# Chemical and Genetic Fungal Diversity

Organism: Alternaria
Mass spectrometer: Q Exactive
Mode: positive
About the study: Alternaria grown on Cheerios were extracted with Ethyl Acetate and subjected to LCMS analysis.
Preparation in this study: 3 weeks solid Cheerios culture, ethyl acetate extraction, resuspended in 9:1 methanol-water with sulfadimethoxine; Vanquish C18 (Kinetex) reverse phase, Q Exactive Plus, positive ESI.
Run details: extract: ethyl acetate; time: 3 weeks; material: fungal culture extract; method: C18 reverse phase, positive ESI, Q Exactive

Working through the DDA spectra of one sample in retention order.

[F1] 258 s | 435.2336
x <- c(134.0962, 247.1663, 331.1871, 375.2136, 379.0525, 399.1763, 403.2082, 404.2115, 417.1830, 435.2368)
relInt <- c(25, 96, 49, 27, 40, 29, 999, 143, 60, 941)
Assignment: C22H36NaO7+; most likely C22H36O7 as [M+Na]+. No structure assigned. Estimated probability 0.99.
Peak formulas, by exact mass: 247.1663 C14H24NaO2+ | 331.1871 C18H28NaO4+ | 403.2082 C21H32NaO6+ (CH4O lost) | 435.2368 C22H36NaO7+ (precursor)

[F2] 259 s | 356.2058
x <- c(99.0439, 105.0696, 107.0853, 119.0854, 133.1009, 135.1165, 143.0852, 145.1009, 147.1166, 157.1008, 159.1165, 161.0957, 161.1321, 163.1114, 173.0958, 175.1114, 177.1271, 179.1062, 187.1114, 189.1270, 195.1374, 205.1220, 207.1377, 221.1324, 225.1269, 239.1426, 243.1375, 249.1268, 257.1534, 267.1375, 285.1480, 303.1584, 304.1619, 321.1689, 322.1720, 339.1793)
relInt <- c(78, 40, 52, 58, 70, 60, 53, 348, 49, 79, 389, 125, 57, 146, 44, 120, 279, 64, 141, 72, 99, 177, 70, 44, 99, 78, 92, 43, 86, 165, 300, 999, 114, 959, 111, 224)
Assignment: C18H30NO6+; most likely C18H26O6 as [M+NH4]+. No structure assigned. Estimated probability 0.99.
Peak formulas, by exact mass: 99.0439 C5H7O2+ | 107.0853 C8H11+ | 119.0854 C9H11+ | 133.1009 C10H13+ | 135.1165 C10H15+ | 143.0852 C11H11+ | 145.1009 C11H13+ | 147.1166 C11H15+ | 157.1008 C12H13+ | 159.1165 C12H15+ | 161.0957 C11H13O+ | 161.1321 C12H17+ | 163.1114 C11H15O+ | 173.0958 C12H13O+ | 175.1114 C12H15O+ | 177.1271 C12H17O+ | 179.1062 C11H15O2+ | 187.1114 C13H15O+ | 189.1270 C13H17O+ | 195.1374 C12H19O2+ | 205.1220 C13H17O2+ | 207.1377 C13H19O2+ | 221.1324 C17H17+ | 225.1269 C16H17O+ | 239.1426 C17H19O+ | 243.1375 C16H19O2+ | 257.1534 C17H21O2+ (CH9NO4 lost) | 267.1375 C18H19O2+ (H11NO4 lost) | 285.1480 C18H21O3+ (H9NO3 lost) | 303.1584 C18H23O4+ (2 H2O + NH3 lost) | 321.1689 C18H25O5+ (H2O + NH3 lost) | 339.1793 C18H27O6+ (NH3 lost)

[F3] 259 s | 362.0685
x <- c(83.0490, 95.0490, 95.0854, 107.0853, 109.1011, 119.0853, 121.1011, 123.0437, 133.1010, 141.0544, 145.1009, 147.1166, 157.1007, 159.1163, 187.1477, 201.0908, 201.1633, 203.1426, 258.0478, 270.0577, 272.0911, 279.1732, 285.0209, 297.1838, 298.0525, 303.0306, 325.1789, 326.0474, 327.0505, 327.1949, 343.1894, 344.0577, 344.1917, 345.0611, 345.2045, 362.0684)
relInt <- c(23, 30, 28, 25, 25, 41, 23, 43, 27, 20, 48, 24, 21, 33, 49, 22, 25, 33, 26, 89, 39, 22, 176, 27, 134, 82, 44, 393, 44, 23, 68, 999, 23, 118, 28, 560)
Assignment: C17H16NO6S+; most likely C17H15NO6S as [M+H]+. No structure assigned. Estimated probability 0.83.
Peak formulas, by exact mass: 119.0853 C9H11+ | 123.0437 C7H7O2+ | 145.1009 C11H13+ | 270.0577 C15H12NO2S+ (C2H4O4 lost) | 285.0209 C15H9O4S+ (C2H7NO2 lost) | 298.0525 C16H12NO3S+ (CH2O2 + H2O lost) | 303.0306 C15H11O5S+ (C2H5NO lost) | 326.0474 C17H12NO4S+ (2 H2O lost) | 344.0577 C17H14NO5S+ (H2O lost) | 362.0684 C17H16NO6S+ (precursor)

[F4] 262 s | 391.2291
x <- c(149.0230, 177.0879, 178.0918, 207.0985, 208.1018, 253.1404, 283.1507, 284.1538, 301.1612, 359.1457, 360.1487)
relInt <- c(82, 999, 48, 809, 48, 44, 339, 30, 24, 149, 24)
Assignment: Putatively Hexa(methoxymethyl)melamine (C15H30N6O6, [M+H]+): COCN(COC)c1nc(N(COC)COC)nc(N(COC)COC)n1 Regioisomers cannot be ruled out by MS2. Class: Organic nitrogen compounds / Organonitrogen compounds.
Peak formulas, by exact mass: 177.0879 C7H9N6+ | 207.0985 C8H11N6O+ | 301.1612 C11H21N6O4+ (C4H10O2 lost)

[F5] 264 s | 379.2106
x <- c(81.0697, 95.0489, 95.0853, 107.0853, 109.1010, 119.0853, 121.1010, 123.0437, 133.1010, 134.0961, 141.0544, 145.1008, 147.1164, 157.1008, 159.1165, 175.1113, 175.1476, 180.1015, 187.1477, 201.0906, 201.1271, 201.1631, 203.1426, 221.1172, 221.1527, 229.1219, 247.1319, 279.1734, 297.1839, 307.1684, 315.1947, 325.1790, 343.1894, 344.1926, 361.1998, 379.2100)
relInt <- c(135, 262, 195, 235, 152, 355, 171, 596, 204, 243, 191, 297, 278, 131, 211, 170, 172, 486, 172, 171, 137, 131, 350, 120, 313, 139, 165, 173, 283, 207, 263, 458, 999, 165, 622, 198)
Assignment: Composition C21H31O6+; not identified further. Estimated probability 1.00.
Peak formulas, by exact mass: 81.0697 C6H9+ | 95.0489 C6H7O+ | 95.0853 C7H11+ | 107.0853 C8H11+ | 109.1010 C8H13+ | 119.0853 C9H11+ | 123.0437 C7H7O2+ | 133.1010 C10H13+ | 141.0544 C7H9O3+ | 145.1008 C11H13+ | 147.1164 C11H15+ | 157.1008 C12H13+ | 159.1165 C12H15+ | 175.1113 C12H15O+ | 175.1476 C13H19+ | 187.1477 C14H19+ | 201.0906 C13H13O2+ | 201.1271 C14H17O+ | 201.1631 C15H21+ | 203.1426 C14H19O+ | 221.1172 C13H17O3+ | 221.1527 C14H21O2+ | 229.1219 C15H17O2+ | 247.1319 C15H19O3+ | 279.1734 C20H23O+ | 297.1839 C20H25O2+ (CH6O4 lost) | 307.1684 C21H23O2+ (H8O4 lost) | 315.1947 C20H27O3+ (CH2O2 + H2O lost) | 325.1790 C21H25O3+ (3 H2O lost) | 343.1894 C21H27O4+ (2 H2O lost) | 361.1998 C21H29O5+ (H2O lost) | 379.2100 C21H31O6+ (precursor)

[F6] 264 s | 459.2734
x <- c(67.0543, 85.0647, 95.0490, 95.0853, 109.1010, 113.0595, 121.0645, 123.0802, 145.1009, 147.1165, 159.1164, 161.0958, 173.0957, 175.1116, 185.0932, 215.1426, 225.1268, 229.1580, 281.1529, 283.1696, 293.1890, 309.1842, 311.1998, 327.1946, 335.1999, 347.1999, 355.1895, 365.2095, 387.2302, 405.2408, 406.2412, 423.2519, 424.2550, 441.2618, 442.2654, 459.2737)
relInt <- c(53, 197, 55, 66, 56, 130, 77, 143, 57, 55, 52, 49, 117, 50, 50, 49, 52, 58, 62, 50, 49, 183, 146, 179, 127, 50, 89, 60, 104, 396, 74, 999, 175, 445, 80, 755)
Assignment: Composition C27H39O6+; not identified further. Likely class: Steroids and steroid derivatives. Estimated probability 0.99.
Peak formulas, by exact mass: 67.0543 C5H7+ | 85.0647 C5H9O+ | 95.0490 C6H7O+ | 95.0853 C7H11+ | 109.1010 C8H13+ | 113.0595 C6H9O2+ | 121.0645 C8H9O+ | 123.0802 C8H11O+ | 145.1009 C11H13+ | 147.1165 C11H15+ | 159.1164 C12H15+ | 161.0958 C11H13O+ | 173.0957 C12H13O+ | 175.1116 C12H15O+ | 215.1426 C15H19O+ | 225.1268 C16H17O+ | 229.1580 C16H21O+ | 281.1529 C19H21O2+ | 283.1696 C19H23O2+ | 293.1890 C21H25O+ | 309.1842 C21H25O2+ | 311.1998 C21H27O2+ | 327.1946 C21H27O3+ | 347.1999 C24H27O2+ | 355.1895 C22H27O4+ | 365.2095 C24H29O3+ (C3H10O3 lost) | 387.2302 C27H31O2+ (H8O4 lost) | 405.2408 C27H33O3+ (3 H2O lost) | 423.2519 C27H35O4+ (2 H2O lost) | 441.2618 C27H37O5+ (H2O lost) | 459.2737 C27H39O6+ (precursor)

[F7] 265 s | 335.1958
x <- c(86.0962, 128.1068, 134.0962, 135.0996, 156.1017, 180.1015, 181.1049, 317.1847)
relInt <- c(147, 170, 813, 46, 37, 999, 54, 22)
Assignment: C18H27N2O4+; most likely C18H26N2O4 as [M+H]+. No structure assigned. Likely class: Carboxylic acids and derivatives. Estimated probability 1.00.
Candidates for C18H26N2O4 [M+H]+, with the chance of each: Simplicilliumtide H, CCC(C)C(NC(C)=O)C(=O)N(C)C(Cc1ccccc1)C(=O)O 0.24 | CC(=O)NC(CC(C)C)C(=O)N(C)C(Cc1ccccc1)C(=O)O (in silico) 0.06 | something else 0.70
Peak formulas, by exact mass: 86.0962 C5H12N+ | 128.1068 C7H14NO+ | 134.0962 C9H12N+ | 180.1015 C10H14NO2+

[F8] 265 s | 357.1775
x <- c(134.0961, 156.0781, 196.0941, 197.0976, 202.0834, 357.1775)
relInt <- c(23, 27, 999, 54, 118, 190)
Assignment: C18H26N2NaO4+; most likely C18H26N2O4 as [M+Na]+. No structure assigned. Likely class: Carboxylic acids and derivatives. Estimated probability 1.00.
Candidates for C18H26N2O4 [M+Na]+, with the chance of each: Simplicilliumtide H, CCC(C)C(NC(C)=O)C(=O)N(C)C(Cc1ccccc1)C(=O)O 0.28 | CC(=O)NC(CC(C)C)C(=O)N(C)C(Cc1ccccc1)C(=O)O (in silico) 0.10 | CC(NC(=O)C(C)(C)C)C(=O)N(C)C(Cc1ccccc1)C(=O)O 0.06 | something else 0.56
Peak formulas, by exact mass: 196.0941 C8H15NNaO3+ | 202.0834 C10H13NNaO2+ | 357.1775 C18H26N2NaO4+ (precursor)

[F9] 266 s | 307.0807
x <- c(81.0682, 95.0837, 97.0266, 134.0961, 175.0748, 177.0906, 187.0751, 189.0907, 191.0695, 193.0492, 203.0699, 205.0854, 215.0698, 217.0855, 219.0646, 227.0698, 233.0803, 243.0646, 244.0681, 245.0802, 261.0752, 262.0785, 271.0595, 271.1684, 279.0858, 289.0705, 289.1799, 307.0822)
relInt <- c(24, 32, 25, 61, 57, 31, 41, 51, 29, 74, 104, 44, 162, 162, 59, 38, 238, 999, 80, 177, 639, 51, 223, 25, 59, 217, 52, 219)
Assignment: Composition C15H15O7+; not identified further. Estimated probability 1.00.
Peak formulas, by exact mass: 175.0748 C11H11O2+ | 187.0751 C12H11O2+ | 189.0907 C12H13O2+ | 193.0492 C10H9O4+ | 203.0699 C12H11O3+ | 205.0854 C12H13O3+ | 215.0698 C13H11O3+ (C2H4O4 lost) | 217.0855 C13H13O3+ (C2H2O4 lost) | 219.0646 C12H11O4+ (C3H4O3 lost) | 233.0803 C13H13O4+ (C2H2O3 lost) | 243.0646 C14H11O4+ (CH2O2 + H2O lost) | 245.0802 C14H13O4+ (CH2O3 lost) | 261.0752 C14H13O5+ (CH2O2 lost) | 271.0595 C15H11O5+ (2 H2O lost) | 279.0858 C14H15O6+ (CO lost) | 289.0705 C15H13O6+ (H2O lost) | 307.0822 C15H15O7+ (precursor)

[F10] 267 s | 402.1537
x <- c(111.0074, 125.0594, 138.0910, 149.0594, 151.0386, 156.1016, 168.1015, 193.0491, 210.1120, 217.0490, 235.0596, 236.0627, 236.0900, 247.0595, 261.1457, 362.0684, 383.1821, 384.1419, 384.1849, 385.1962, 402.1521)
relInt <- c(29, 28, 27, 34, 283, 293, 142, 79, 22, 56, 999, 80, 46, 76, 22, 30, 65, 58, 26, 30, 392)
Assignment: Composition C21H24NO7+; not identified further. Estimated probability 0.93.
Peak formulas, by exact mass: 151.0386 C8H7O3+ | 156.1016 C8H14NO2+ | 168.1015 C9H14NO2+ | 193.0491 C10H9O4+ | 217.0490 C12H9O4+ | 235.0596 C12H11O5+ | 247.0595 C13H11O5+ | 384.1419 C21H22NO6+ (H2O lost) | 402.1521 C21H24NO7+ (precursor)

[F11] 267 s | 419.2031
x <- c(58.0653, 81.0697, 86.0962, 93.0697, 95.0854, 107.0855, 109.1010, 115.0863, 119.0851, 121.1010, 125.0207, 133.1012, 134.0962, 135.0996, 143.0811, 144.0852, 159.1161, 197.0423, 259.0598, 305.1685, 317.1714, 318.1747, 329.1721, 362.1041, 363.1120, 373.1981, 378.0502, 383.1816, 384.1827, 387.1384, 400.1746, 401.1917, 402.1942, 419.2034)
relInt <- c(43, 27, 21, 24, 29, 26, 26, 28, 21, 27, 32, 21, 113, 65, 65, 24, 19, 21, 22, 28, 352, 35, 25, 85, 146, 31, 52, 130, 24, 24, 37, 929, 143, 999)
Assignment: C21H32NaO7+; most likely C21H32O7 as [M+Na]+. No structure assigned. Estimated probability 0.94.
Peak formulas, by exact mass: 317.1714 C17H26NaO4+ | 401.1917 C21H30NaO6+ (H2O lost) | 419.2034 C21H32NaO7+ (precursor)

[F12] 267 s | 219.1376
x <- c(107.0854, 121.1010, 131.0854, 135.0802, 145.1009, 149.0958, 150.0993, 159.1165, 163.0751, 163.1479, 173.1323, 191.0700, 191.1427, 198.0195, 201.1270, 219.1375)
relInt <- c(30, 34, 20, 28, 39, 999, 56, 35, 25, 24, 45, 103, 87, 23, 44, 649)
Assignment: Composition C14H19O2+; not identified further. Estimated probability 1.00.
Peak formulas, by exact mass: 149.0958 C10H13O+ (C4H6O lost) | 173.1323 C13H17+ (CH2O2 lost) | 191.1427 C13H19O+ (CO lost) | 201.1270 C14H17O+ (H2O lost) | 219.1375 C14H19O2+ (precursor)

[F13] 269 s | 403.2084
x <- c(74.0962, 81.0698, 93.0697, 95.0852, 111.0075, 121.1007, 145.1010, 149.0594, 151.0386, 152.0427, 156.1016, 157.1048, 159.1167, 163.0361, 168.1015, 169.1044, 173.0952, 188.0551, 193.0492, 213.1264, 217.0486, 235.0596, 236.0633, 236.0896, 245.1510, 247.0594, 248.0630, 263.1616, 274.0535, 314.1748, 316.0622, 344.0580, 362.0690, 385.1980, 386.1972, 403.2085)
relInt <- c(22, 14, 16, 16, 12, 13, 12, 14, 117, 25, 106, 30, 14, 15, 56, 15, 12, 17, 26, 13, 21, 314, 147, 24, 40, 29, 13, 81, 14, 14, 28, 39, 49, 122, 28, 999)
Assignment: C21H32NaO6+; most likely C21H32O6 as [M+Na]+. No structure assigned. Estimated probability 0.96.
Peak formulas, by exact mass: 81.0698 C6H9+ | 93.0697 C7H9+ | 95.0852 C7H11+ | 149.0594 C9H9O2+ | 151.0386 C8H7O3+ | 159.1167 C12H15+ | 163.0361 C7H8NaO3+ | 193.0492 C10H9O4+ | 213.1264 C15H17O+ | 217.0486 C12H9O4+ | 235.0596 C12H11O5+ | 245.1510 C14H22NaO2+ | 263.1616 C14H24NaO3+ | 385.1980 C21H30NaO5+ (H2O lost) | 403.2085 C21H32NaO6+ (precursor)

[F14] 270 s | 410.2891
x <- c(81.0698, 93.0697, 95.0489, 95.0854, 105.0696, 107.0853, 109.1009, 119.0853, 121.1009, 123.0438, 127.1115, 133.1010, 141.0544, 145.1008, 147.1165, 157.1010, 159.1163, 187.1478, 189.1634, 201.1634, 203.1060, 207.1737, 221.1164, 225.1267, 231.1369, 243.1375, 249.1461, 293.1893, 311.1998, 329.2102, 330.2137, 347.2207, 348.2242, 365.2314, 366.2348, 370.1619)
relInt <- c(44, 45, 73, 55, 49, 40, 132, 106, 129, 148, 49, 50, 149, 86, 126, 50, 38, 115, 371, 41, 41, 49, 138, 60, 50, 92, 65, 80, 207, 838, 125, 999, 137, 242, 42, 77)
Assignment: C23H40NO5+; most likely C23H36O5 as [M+NH4]+. No structure assigned. Likely class: Prenol lipids. Estimated probability 0.96.
Peak formulas, by exact mass: 81.0698 C6H9+ | 93.0697 C7H9+ | 95.0489 C6H7O+ | 95.0854 C7H11+ | 105.0696 C8H9+ | 107.0853 C8H11+ | 109.1009 C8H13+ | 119.0853 C9H11+ | 123.0438 C7H7O2+ | 127.1115 C8H15O+ | 133.1010 C10H13+ | 141.0544 C7H9O3+ | 145.1008 C11H13+ | 147.1165 C11H15+ | 157.1010 C12H13+ | 187.1478 C14H19+ | 189.1634 C14H21+ | 201.1634 C15H21+ | 203.1060 C13H15O2+ | 207.1737 C14H23O+ | 221.1164 C13H17O3+ | 225.1267 C16H17O+ | 293.1893 C21H25O+ | 311.1998 C21H27O2+ (C2H13NO3 lost) | 329.2102 C21H29O3+ (C2H11NO2 lost) | 347.2207 C21H31O4+ (C2H9NO lost) | 365.2314 C21H33O5+ (C2H7N lost)

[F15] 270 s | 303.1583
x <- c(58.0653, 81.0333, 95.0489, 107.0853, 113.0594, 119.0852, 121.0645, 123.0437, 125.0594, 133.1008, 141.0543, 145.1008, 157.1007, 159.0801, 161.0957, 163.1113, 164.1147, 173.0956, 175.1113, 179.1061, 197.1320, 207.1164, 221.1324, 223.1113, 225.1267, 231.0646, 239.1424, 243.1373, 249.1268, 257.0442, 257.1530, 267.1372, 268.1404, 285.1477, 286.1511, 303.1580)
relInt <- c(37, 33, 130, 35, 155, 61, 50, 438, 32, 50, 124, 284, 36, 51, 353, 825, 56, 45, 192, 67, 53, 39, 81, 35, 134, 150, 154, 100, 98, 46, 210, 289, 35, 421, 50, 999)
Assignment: Composition C18H23O4+; not identified further. Estimated probability 1.00.
Peak formulas, by exact mass: 81.0333 C5H5O+ | 95.0489 C6H7O+ | 107.0853 C8H11+ | 113.0594 C6H9O2+ | 119.0852 C9H11+ | 121.0645 C8H9O+ | 123.0437 C7H7O2+ | 133.1008 C10H13+ | 141.0543 C7H9O3+ | 145.1008 C11H13+ | 157.1007 C12H13+ | 159.0801 C11H11O+ | 161.0957 C11H13O+ | 163.1113 C11H15O+ | 173.0956 C12H13O+ | 175.1113 C12H15O+ | 179.1061 C11H15O2+ | 197.1320 C15H17+ | 207.1164 C16H15+ (C2H8O4 lost) | 221.1324 C17H17+ (CH6O4 lost) | 223.1113 C16H15O+ (C2H8O3 lost) | 225.1267 C16H17O+ (C2H6O3 lost) | 231.0646 C13H11O4+ (C5H12 lost) | 239.1424 C17H19O+ (CH2O2 + H2O lost) | 243.1373 C16H19O2+ (C2H4O2 lost) | 249.1268 C18H17O+ (3 H2O lost) | 257.1530 C17H21O2+ (CH2O2 lost) | 267.1372 C18H19O2+ (2 H2O lost) | 285.1477 C18H21O3+ (H2O lost) | 303.1580 C18H23O4+ (precursor)

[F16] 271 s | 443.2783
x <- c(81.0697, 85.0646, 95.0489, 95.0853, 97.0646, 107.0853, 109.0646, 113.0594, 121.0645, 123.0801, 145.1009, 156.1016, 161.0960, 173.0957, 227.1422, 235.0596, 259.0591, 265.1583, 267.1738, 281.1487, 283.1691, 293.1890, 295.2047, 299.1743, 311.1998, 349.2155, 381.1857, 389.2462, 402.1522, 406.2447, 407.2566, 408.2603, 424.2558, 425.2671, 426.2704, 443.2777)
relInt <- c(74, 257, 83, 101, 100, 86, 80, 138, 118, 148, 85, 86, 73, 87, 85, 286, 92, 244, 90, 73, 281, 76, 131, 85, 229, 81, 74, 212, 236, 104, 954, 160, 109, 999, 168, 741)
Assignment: Composition C27H39O5+; not identified further. Estimated probability 1.00.
Peak formulas, by exact mass: 81.0697 C6H9+ | 85.0646 C5H9O+ | 95.0489 C6H7O+ | 95.0853 C7H11+ | 97.0646 C6H9O+ | 107.0853 C8H11+ | 109.0646 C7H9O+ | 113.0594 C6H9O2+ | 121.0645 C8H9O+ | 123.0801 C8H11O+ | 145.1009 C11H13+ | 161.0960 C11H13O+ | 173.0957 C12H13O+ | 227.1422 C16H19O+ | 235.0596 C12H11O5+ | 259.0591 C14H11O5+ | 265.1583 C19H21O+ | 267.1738 C19H23O+ | 283.1691 C19H23O2+ | 293.1890 C21H25O+ | 295.2047 C21H27O+ | 311.1998 C21H27O2+ | 349.2155 C24H29O2+ (C3H10O3 lost) | 389.2462 C27H33O2+ (3 H2O lost) | 407.2566 C27H35O3+ (2 H2O lost) | 425.2671 C27H37O4+ (H2O lost) | 443.2777 C27H39O5+ (precursor)

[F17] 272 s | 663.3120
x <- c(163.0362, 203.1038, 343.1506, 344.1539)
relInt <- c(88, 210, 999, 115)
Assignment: Composition C36H48NaO10+; not identified further. Estimated probability 0.92.
Peak formulas, by exact mass: 163.0362 C7H8NaO3+ | 203.1038 C11H16NaO2+ | 343.1506 C18H24NaO5+

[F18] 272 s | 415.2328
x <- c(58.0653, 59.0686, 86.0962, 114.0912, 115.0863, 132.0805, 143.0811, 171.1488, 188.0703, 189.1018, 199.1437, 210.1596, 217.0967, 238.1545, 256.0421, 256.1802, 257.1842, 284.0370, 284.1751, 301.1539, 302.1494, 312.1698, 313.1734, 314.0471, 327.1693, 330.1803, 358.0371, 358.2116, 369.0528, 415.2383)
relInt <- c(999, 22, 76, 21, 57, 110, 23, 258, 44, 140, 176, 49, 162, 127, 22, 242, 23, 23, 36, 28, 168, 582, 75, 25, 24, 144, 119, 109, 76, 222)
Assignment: Putatively Tentoxin (C22H30N4O4, [M+H]+): CC(C)CC1NC(=O)C(C)N(C)C(=O)CNC(=O)C(=Cc2ccccc2)N(C)C1=O Regioisomers cannot be ruled out by MS2. Class: Organic acids and derivatives / Carboxylic acids and derivatives.
Peak formulas, by exact mass: 58.0653 C3H8N+ | 86.0962 C5H12N+ | 114.0912 C6H12NO+ | 115.0863 C5H11N2O+ | 132.0805 C9H10N+ | 143.0811 C6H11N2O2+ | 171.1488 C9H19N2O+ | 188.0703 C11H10NO2+ | 189.1018 C11H13N2O+ | 199.1437 C10H19N2O2+ | 210.1596 C11H20N3O+ | 217.0967 C12H13N2O2+ | 238.1545 C12H20N3O2+ | 256.1802 C16H22N3+ | 284.1751 C17H22N3O+ | 301.1539 C17H21N2O3+ | 302.1494 C16H20N3O3+ | 312.1698 C18H22N3O2+ | 327.1693 C19H23N2O3+ (C3H8N2O lost) | 330.1803 C18H24N3O3+ (C4H7NO lost) | 358.2116 C20H28N3O3+ (C2H3NO lost)
